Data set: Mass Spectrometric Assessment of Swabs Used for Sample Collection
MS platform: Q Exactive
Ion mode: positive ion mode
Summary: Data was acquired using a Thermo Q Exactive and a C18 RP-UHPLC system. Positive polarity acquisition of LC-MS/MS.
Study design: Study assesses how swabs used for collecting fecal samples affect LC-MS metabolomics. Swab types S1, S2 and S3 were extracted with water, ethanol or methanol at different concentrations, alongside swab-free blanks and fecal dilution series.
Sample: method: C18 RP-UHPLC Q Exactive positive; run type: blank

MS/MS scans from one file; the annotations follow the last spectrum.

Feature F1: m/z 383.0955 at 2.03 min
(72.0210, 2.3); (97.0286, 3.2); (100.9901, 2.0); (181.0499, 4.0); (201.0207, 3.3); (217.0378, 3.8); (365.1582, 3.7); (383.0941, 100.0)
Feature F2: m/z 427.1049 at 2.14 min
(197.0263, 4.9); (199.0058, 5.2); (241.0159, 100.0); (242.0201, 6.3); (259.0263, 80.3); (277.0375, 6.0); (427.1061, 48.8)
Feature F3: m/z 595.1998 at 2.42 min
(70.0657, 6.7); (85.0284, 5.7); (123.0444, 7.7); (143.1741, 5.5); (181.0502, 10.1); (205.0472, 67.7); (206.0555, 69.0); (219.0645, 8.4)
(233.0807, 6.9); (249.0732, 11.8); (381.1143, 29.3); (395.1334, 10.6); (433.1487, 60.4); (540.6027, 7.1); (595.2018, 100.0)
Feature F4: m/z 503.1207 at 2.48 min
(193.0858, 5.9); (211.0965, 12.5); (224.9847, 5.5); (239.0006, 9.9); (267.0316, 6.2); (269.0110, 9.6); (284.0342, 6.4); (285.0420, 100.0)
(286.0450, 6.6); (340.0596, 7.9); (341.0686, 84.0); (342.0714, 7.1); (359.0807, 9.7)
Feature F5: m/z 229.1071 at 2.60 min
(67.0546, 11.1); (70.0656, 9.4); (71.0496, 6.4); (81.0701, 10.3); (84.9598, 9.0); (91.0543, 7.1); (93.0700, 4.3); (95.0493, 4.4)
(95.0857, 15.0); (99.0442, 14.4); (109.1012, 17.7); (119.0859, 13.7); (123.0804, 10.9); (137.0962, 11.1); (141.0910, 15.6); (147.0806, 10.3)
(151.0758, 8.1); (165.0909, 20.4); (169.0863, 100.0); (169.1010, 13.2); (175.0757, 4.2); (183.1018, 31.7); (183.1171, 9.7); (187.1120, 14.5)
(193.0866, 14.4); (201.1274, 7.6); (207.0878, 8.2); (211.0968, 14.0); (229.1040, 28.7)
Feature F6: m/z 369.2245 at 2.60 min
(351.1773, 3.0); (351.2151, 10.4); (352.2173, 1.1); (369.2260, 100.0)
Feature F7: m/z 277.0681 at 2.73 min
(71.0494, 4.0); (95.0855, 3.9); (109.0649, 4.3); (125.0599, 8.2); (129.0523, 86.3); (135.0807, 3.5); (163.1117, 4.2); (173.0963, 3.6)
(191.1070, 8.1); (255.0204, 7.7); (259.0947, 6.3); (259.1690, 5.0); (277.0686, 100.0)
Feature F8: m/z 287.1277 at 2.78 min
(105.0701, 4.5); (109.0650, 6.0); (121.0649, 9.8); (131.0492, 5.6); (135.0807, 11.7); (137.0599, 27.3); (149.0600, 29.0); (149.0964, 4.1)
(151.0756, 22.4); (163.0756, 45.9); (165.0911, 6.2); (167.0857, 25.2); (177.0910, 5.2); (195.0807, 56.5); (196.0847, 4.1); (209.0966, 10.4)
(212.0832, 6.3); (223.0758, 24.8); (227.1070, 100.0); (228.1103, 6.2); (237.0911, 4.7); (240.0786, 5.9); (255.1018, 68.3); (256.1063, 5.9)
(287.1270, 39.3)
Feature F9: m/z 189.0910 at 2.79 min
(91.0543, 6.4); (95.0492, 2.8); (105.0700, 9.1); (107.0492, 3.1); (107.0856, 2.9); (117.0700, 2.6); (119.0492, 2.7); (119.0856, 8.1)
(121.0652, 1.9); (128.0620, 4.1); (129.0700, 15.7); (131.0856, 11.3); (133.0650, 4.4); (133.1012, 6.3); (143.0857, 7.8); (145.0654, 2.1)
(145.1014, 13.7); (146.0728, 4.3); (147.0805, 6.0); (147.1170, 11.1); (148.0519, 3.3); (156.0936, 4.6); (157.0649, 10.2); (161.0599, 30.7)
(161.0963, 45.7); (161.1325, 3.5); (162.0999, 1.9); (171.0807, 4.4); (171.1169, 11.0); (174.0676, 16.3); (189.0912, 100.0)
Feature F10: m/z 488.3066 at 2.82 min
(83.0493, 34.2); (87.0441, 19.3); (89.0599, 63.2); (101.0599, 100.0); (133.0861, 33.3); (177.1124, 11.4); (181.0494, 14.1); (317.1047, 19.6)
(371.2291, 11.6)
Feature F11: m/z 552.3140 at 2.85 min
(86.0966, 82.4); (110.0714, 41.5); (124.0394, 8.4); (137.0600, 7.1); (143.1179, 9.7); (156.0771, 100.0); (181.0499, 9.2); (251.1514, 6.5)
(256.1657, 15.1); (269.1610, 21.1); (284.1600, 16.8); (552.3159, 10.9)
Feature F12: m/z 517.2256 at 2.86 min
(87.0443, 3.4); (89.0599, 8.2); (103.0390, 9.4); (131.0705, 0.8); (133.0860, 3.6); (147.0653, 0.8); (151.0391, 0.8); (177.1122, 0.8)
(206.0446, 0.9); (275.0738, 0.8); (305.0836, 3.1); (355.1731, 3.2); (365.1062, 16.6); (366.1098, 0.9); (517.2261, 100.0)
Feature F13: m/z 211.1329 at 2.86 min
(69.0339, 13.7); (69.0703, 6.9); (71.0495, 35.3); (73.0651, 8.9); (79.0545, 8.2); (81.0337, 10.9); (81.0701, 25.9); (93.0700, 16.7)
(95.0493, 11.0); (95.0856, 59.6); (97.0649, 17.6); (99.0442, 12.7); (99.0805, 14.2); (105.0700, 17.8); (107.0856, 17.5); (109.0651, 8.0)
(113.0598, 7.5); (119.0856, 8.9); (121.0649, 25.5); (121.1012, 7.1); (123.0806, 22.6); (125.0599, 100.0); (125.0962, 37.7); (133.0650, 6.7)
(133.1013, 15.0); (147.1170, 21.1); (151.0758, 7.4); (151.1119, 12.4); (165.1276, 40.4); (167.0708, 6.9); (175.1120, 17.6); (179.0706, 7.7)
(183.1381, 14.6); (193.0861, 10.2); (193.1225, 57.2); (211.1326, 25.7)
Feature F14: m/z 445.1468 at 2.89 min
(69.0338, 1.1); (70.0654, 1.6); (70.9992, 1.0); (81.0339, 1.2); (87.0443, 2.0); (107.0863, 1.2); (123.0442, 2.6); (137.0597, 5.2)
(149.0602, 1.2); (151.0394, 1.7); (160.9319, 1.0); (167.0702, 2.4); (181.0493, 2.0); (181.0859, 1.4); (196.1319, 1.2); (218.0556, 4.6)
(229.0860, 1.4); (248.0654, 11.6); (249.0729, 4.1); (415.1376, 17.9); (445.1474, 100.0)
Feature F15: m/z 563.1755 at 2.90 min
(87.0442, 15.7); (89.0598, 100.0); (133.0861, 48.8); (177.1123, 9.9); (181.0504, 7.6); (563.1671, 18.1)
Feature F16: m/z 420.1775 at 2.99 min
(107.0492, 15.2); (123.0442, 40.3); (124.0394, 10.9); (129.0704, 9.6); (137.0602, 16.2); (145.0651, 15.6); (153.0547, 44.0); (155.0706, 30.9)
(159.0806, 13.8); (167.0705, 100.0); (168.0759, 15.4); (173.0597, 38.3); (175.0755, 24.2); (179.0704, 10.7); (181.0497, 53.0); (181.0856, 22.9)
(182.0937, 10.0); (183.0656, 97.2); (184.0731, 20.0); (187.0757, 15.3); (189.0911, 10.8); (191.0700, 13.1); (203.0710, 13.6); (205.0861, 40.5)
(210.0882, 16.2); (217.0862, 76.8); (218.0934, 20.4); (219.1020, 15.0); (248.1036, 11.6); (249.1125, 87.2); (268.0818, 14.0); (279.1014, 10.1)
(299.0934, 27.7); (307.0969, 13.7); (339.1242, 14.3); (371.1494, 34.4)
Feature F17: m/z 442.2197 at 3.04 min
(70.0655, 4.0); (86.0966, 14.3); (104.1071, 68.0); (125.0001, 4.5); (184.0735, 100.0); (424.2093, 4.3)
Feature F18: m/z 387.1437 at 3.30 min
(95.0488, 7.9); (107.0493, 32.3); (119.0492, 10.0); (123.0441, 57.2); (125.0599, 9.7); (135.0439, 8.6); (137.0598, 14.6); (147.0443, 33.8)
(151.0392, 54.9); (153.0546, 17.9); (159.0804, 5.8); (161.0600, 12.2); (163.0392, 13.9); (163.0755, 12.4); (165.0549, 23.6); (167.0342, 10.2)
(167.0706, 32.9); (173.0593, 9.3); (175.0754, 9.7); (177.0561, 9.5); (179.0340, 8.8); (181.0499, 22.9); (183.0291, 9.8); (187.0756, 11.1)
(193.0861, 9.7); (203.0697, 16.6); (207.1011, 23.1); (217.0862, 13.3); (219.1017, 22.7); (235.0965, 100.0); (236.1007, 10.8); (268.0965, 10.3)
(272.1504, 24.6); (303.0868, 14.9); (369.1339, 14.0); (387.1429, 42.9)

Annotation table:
F1 (383.0955): No annotation.
F2 (427.1049): No annotation.
F3 (595.1998): C26H36NaO14+; most likely C26H36O14 as [M+Na]+. No structure assigned. Class: Lignan glycosides.
Chance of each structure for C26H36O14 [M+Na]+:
  COc1cc(CO)cc(OC)c1OC(CO)C(O)c1cc(OC)c(OC2OC(CO)C(O)C(O)C2O)c(OC)c1 (in silico) 0.20
  none of these 0.80
Peak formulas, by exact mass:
  85.0284: C4H5O2+
  123.0444: C7H7O2+
  181.0502: C9H9O4+
  205.0472: C9H10NaO4+
  206.0555: C9H11NaO4+•
  219.0645: C12H11O4+
  233.0807: C13H13O4+
  249.0732: C11H14NaO5+
  381.1143: C16H22NaO9+
  595.2018: precursor
F4 (503.1207): Unknown.
F5 (229.1071): C11H17O5+; most likely C11H16O5 as [M+H]+. No structure assigned.
Peak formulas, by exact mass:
  67.0546: C5H7+
  71.0496: C4H7O+
  81.0701: C6H9+
  91.0543: C7H7+
  93.0700: C7H9+
  95.0493: C6H7O+
  95.0857: C7H11+
  99.0442: C5H7O2+
  109.1012: C8H13+
  119.0859: C9H11+
  137.0962: C9H13O+ loss of C2H4O4
  141.0910: C8H13O2+ loss of C3H4O3
  147.0806: C10H11O+ loss of CH6O4
  151.0758: C9H11O2+ loss of C2H6O3
  165.0909: C10H13O2+ loss of CH2O2 + H2O
  169.0863: C9H13O3+ loss of C2H4O2
  175.0757: C11H11O2+ loss of 3 H2O
  183.1018: C10H15O3+ loss of CH2O2
  193.0866: C11H13O3+ loss of 2 H2O
  211.0968: C11H15O4+ loss of H2O
F6 (369.2245): C18H34NaO6+; most likely C18H34O6 as [M+Na]+. No structure assigned.
Chance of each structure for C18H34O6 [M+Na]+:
  Phloionic acid, O=C(O)CCCCCCCC(O)C(O)CCCCCCCC(=O)O 0.14
  13-(2,3-dihydroxycyclopentyl)-6,7-dihydroxytridecanoic acid, O=C(O)CCCCC(O)C(O)CCCCCCC1CCC(O)C1O 0.03
  none of these 0.83
Peak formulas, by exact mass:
  351.2151: C18H32NaO5+ loss of H2O
  369.2260: precursor
F7 (277.0681): C12H14NaO6+; most likely C12H14O6 as [M+Na]+. No structure assigned. Class: Benzene and substituted derivatives.
Peak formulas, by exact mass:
  71.0494: C4H7O+
  95.0855: C7H11+
  109.0649: C7H9O+
  125.0599: C7H9O2+
  129.0523: C4H10NaO3+
  135.0807: C9H11O+
  277.0686: precursor
F8 (287.1277): C17H19O4+; most likely C17H18O4 as [M+H]+. No structure assigned. Class: Stilbenes.
Peak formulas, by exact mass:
  105.0701: C8H9+
  109.0650: C7H9O+
  121.0649: C8H9O+
  131.0492: C9H7O+
  135.0807: C9H11O+
  137.0599: C8H9O2+
  149.0600: C9H9O2+
  149.0964: C10H13O+
  151.0756: C9H11O2+
  163.0756: C10H11O2+
  165.0911: C10H13O2+
  167.0857: C13H11+
  177.0910: C11H13O2+
  195.0807: C14H11O+ loss of C3H8O3
  209.0966: C15H13O+ loss of C2H6O3
  223.0758: C15H11O2+ loss of C2H8O2
  227.1070: C15H15O2+ loss of C2H4O2
  237.0911: C16H13O2+ loss of CH6O2
  255.1018: C16H15O3+ loss of CH4O
  287.1270: precursor
F9 (189.0910): Composition C12H13O2+; not identified further.
Peak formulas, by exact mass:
  91.0543: C7H7+ loss of C5H6O2
  95.0492: C6H7O+ loss of C6H6O
  105.0700: C8H9+ loss of C4H4O2
  107.0492: C7H7O+ loss of C5H6O
  107.0856: C8H11+ loss of C4H2O2
  117.0700: C9H9+ loss of C3H4O2
  119.0492: C8H7O+ loss of C4H6O
  119.0856: C9H11+ loss of C3H2O2
  121.0652: C8H9O+ loss of C4H4O
  129.0700: C10H9+ loss of C2H4O2
  131.0856: C10H11+ loss of C2H2O2
  133.0650: C9H9O+ loss of C3H4O
  133.1012: C10H13+ loss of C2O2
  143.0857: C11H11+ loss of CH2O2
  145.0654: C10H9O+ loss of C2H4O
  145.1014: C11H13+ loss of CO2
  147.0805: C10H11O+ loss of C2H2O
  157.0649: C11H9O+ loss of CH4O
  161.0599: C10H9O2+ loss of C2H4
  161.0963: C11H13O+ loss of CO
  171.0807: C12H11O+ loss of H2O
  174.0676: C11H10O2+•
  189.0912: precursor
F10 (488.3066): C21H46NO11+; most likely C21H42O11 as [M+NH4]+. No structure assigned.
Peak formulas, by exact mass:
  83.0493: C5H7O+
  87.0441: C4H7O2+
  89.0599: C4H9O2+
  101.0599: C5H9O2+
  133.0861: C6H13O3+
  177.1124: C8H17O4+
  181.0494: C9H9O4+
  371.2291: C16H35O9+
F11 (552.3140): Composition C25H42N7O7+; not identified further. Class: Polypeptides.
Peak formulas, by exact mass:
  86.0966: C5H12N+
  110.0714: C5H8N3+
  124.0394: C6H6NO2+
  137.0600: C8H9O2+
  143.1179: C7H15N2O+
  156.0771: C6H10N3O2+
  181.0499: C9H9O4+
  256.1657: C12H22N3O3+
  284.1600: C13H22N3O4+
  552.3159: precursor
F12 (517.2256): C22H38NaO12+; most likely C22H38O12 as [M+Na]+. No structure assigned.
Peak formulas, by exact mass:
  87.0443: C4H7O2+
  89.0599: C4H9O2+
  103.0390: C4H7O3+
  131.0705: C6H11O3+
  133.0860: C6H13O3+
  147.0653: C6H11O4+
  151.0391: C8H7O3+
  177.1122: C8H17O4+
  275.0738: C9H16NaO8+
  305.0836: C10H18NaO9+
  355.1731: C16H28NaO7+
  517.2261: precursor
F13 (211.1329): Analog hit: 5-(6-Methyl-6-hydroxyheptyl)furan-2(5H)-one | CC(C)(O)CCCCCC1C=CC(=O)O1 | [M+H-H2O]+ | delta +15.9949 | +O. Ion formula C12H19O3+. The formula is firmer than the structure.
Peak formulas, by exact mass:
  69.0703: C5H9+
  71.0495: C4H7O+
  73.0651: C4H9O+
  79.0545: C6H7+
  81.0701: C6H9+
  93.0700: C7H9+
  95.0493: C6H7O+
  95.0856: C7H11+
  97.0649: C6H9O+
  99.0442: C5H7O2+
  99.0805: C6H11O+
  105.0700: C8H9+
  107.0856: C8H11+
  109.0651: C7H9O+
  113.0598: C6H9O2+ loss of C6H10O
  119.0856: C9H11+ loss of C3H8O3
  121.0649: C8H9O+ loss of C4H10O2
  121.1012: C9H13+ loss of C3H6O3
  125.0599: C7H9O2+ loss of C5H10O
  133.0650: C9H9O+ loss of C3H10O2
  133.1013: C10H13+ loss of C2H6O3
  147.1170: C11H15+ loss of CH2O2 + H2O
  151.0758: C9H11O2+ loss of C3H8O
  151.1119: C10H15O+ loss of C2H4O2
  165.1276: C11H17O+ loss of CH2O2
  175.1120: C12H15O+ loss of 2 H2O
  193.1225: C12H17O2+ loss of H2O
  211.1326: precursor
F14 (445.1468): C21H26NaO9+; most likely C21H26O9 as [M+Na]+. No structure assigned.
Chance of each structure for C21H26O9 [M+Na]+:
  COc1cc(C(O)C(CO)Oc2c(OC)cc(C(=O)CCO)cc2OC)ccc1O 0.51
  none of these 0.49
Peak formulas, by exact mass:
  69.0338: C4H5O+
  81.0339: C5H5O+
  87.0443: C4H7O2+
  107.0863: C8H11+
  123.0442: C7H7O2+
  137.0597: C8H9O2+
  149.0602: C9H9O2+
  151.0394: C8H7O3+
  167.0702: C9H11O3+
  181.0493: C9H9O4+
  181.0859: C10H13O3+
  218.0556: C10H11NaO4+•
  229.0860: C14H13O3+
  248.0654: C11H13NaO5+•
  249.0729: C11H14NaO5+
  415.1376: C20H24NaO8+ loss of CH2O
  445.1474: precursor
F15 (563.1755): The ion is best explained as C27H31O13+.
Peak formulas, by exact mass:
  87.0442: C4H7O2+
  89.0598: C4H9O2+
  133.0861: C6H13O3+
  177.1123: C8H17O4+
  181.0504: C9H9O4+
F16 (420.1775): Tentative: Lyoniresinol (C22H28O8, [M]+), c1(O)c(OC)cc(C2c3c(cc(OC)c(O)c3OC)CC(CO)C2CO)cc1OC, or a close isomer. Belongs to Aryltetralin lignans.
Peak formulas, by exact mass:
  107.0492: C7H7O+
  123.0442: C7H7O2+
  137.0602: C8H9O2+
  145.0651: C10H9O+
  153.0547: C8H9O3+
  155.0706: C8H11O3+
  167.0705: C9H11O3+
  173.0597: C11H9O2+
  183.0656: C9H11O4+
  184.0731: C9H12O4+•
  187.0757: C12H11O2+
  189.0911: C12H13O2+
  203.0710: C12H11O3+
  205.0861: C12H13O3+
  210.0882: C11H14O4+•
  217.0862: C13H13O3+
  218.0934: C13H14O3+•
  219.1020: C13H15O3+
  248.1036: C14H16O4+•
  249.1125: C14H17O4+
  307.0969: C19H15O4+
  339.1242: C20H19O5+ loss of C2H9O3
  371.1494: C21H23O6+ loss of CH5O2
F17 (442.2197): C18H37NO9P+; most likely C18H36NO9P as [M+H]+. No structure assigned. Class: Glycerophospholipids.
Peak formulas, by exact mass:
  70.0655: C4H8N+
  86.0966: C5H12N+
  104.1071: C5H14NO+
  125.0001: C2H6O4P+
  184.0735: C5H15NO4P+
  424.2093: C18H35NO8P+ loss of H2O
F18 (387.1437): Ion formula probably C21H23O7+.
Peak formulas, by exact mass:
  95.0488: C6H7O+
  107.0493: C7H7O+
  119.0492: C8H7O+
  123.0441: C7H7O2+
  125.0599: C7H9O2+
  135.0439: C8H7O2+
  137.0598: C8H9O2+
  147.0443: C9H7O2+
  151.0392: C8H7O3+
  153.0546: C8H9O3+
  159.0804: C11H11O+
  161.0600: C10H9O2+
  163.0392: C9H7O3+
  163.0755: C10H11O2+
  165.0549: C9H9O3+
  167.0342: C8H7O4+
  167.0706: C9H11O3+
  173.0593: C11H9O2+
  175.0754: C11H11O2+
  179.0340: C9H7O4+
  181.0499: C9H9O4+
  183.0291: C8H7O5+
  187.0756: C12H11O2+
  193.0861: C11H13O3+
  203.0697: C12H11O3+
  207.1011: C12H15O3+
  217.0862: C13H13O3+
  219.1017: C13H15O3+
  235.0965: C13H15O4+
  303.0868: C16H15O6+ loss of C5H8O
  369.1339: C21H21O6+ loss of H2O
  387.1429: precursor
